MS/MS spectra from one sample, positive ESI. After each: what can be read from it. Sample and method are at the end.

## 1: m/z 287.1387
(287.1381 100) <C16H19N2O3+ precursor>
(227.1173 72) <C14H15N2O+ (C2H4O2 lost)>
(142.0860 41) <C7H12NO2+>
(199.1223 16) <C13H15N2+ (C3H4O3 lost)>
(241.0969 3) <C14H13N2O2+ (C2H6O lost)>
(130.0648 3) <C9H8N+>
(269.1277 2)
Annotation?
Likely formula C16H18N2O3 ([M+H]+, ion C16H19N2O3+). tR 5.5 min.

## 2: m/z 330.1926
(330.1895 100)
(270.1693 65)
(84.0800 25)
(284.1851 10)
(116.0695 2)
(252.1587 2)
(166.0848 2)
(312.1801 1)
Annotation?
No confident match or formula. tR 5.8 min.

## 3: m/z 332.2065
(332.2076 100) <C16H30NO6+ precursor>
(272.1855 35) <C14H26NO4+ (C2H4O2 lost)>
(308.8997 16)
(286.2002 15) <C15H28NO4+ (CH2O2 lost)>
(72.0812 7) <C4H10N+>
(151.0752 5) <C9H11O2+>
(84.0812 5) <C5H10N+>
(276.8752 4)
(85.0848 4)
(258.8648 4)
(296.0974 3)
(226.1789 3) <C13H24NO2+>
(268.8688 3)
(52.9429 3)
(297.1730 3)
(218.8685 3)
Identity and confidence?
Likely formula C16H29NO6 ([M+H]+, ion C16H30NO6+). tR 6.0 min.
Structure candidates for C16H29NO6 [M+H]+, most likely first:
- 2-(1-carboxyundecylamino)butanedioic acid, CCCCCCCCCCC(NC(CC(=O)O)C(=O)O)C(=O)O, p=14%
- none of these, p=86%

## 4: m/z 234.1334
(153.0907 100) <C9H13O2+ (CH7NO3 lost)>
(181.0855 81) <C10H13O3+ (2 H2O + NH3 lost)>
(199.0961 78) <C10H15O4+ (H2O + NH3 lost)>
(125.0958 2)
Best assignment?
Likely formula C10H16O5 ([M+NH4]+, ion C10H20NO5+). tR 6.0 min.

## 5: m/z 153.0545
(125.0596 100) <C7H9O2+ (CO lost)>
(125.0960 97)
(111.0441 95) <C6H7O2+ (C2H2O lost)>
(153.0543 64) <C8H9O3+ precursor>
(55.0185 56) <C3H3O+ (C5H6O2 lost)>
(111.9684 42)
(129.9787 28)
(93.0338 13) <C6H5O+ (C2H4O2 lost)>
(107.0856 11)
(70.9423 11)
(93.0702 11)
(97.1014 10)
(81.0702 9) <C6H9+ (C2O3 lost)>
(65.0391 8) <C5H5+ (C3H4O3 lost)>
(112.9668 8)
(79.0546 7) <C6H7+ (C2H2O3 lost)>
(88.9526 6)
(135.0802 6)
(55.0548 6) <C4H7+ (C4H2O3 lost)>
(110.0362 5)
(67.0548 5) <C5H7+ (C3H2O3 lost)>
(71.9407 4)
(109.0650 4)
(85.0289 4)
(130.9764 4)
(91.0544 2)
(83.0494 2)
(111.0803 2)
Annotation?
Likely formula C8H8O3 ([M+H]+, ion C8H9O3+). tR 6.0 min.
Structure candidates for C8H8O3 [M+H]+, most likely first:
- Vanillin, COc1cc(C=O)ccc1O, p=10%
- (5-ethenylfuran-2-yl) acetate, C=Cc1ccc(OC(C)=O)o1, p=6%
- Ortho-Vanillin, COc1cccc(C=O)c1O, p=5%
- none of these, p=79%

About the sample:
Organism: Solanum
MS platform: Q Exactive Plus
Preparation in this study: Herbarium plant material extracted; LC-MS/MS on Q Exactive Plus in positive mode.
Method: positive mode, Q Exactive Plus
Material: herbarium plant specimen
Study: RFA Herbarium Solanum samples 2018
MassIVE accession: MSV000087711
